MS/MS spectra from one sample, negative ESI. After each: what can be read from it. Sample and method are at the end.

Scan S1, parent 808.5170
553.7582: 12,
419.2564: 52 C21H40O6P-,
394.6936: 11,
317.1714: 11,
301.2159: 12,
283.2637: 100 C18H35O2-,
281.2475: 17,
152.9958: 62 C3H6O5P-,
90.9503: 11,
78.9586: 17 O3P-
Best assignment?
[M-H]- of PS 38:5, C44H76NO10P. Estimated probability 0.93.

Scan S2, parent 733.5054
733.5035: 28 C39H74O10P- precursor,
674.5029: 6,
591.9206: 5,
281.2491: 100 C18H33O2-,
267.2317: 7,
241.2175: 30 C15H29O2-,
177.8810: 5,
173.9334: 5,
109.8430: 6,
51.0073: 3
Annotation?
The ion is C39H74O10P-. Another ion of the same compound would help confirm this. Estimated probability 0.90.

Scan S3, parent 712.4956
522.7276: 7,
376.0980: 6,
365.9111: 6,
279.2334: 100 C18H31O2-,
253.2172: 46 C16H29O2-,
189.8123: 5
Identity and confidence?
C39H71NO8P-; most likely C39H72NO8P as [M-H]-. No structure assigned. Class: Glycerophospholipids. Estimated probability 0.95.

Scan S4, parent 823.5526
823.5461: 23 C46H80O10P- precursor,
576.8697: 5,
394.6888: 5,
331.2640: 77 C22H35O2-,
309.2796: 9 C20H37O2-,
307.2647: 73 C20H35O2-,
305.2491: 69 C20H33O2-,
281.2485: 100 C18H33O2-,
280.9027: 5,
156.0863: 5
What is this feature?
C46H80O10P-; most likely C46H81O10P as [M-H]-. No structure assigned. Class: Glycerophospholipids. Estimated probability 0.96.

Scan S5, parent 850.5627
790.5489: 29,
665.8615: 14,
466.0956: 15,
456.2591: 15,
335.6522: 14,
327.2331: 82 C22H31O2-,
283.2433: 28 C21H31-,
255.2327: 100 C16H31O2-,
217.1860: 13,
120.0349: 13
Which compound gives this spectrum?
[M+HCOO]- of PC 38:6, C46H80NO8P. Estimated probability 0.92.

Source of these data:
Species: Homo sapiens
MS platform: Thermo Q Exactive Orbitrap
Preparation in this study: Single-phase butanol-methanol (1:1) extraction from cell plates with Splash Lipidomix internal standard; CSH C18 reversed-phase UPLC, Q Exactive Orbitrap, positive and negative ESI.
Run details: material: LNCaP AI cells; extract: butanol-methanol (1:1); strain: LNCaP AI; method: negative polarity, reversed-phase C18; chromatography: Reversed phase; Acquity CSH C18 (100 x 2.1mm, 1.7um)
Dataset: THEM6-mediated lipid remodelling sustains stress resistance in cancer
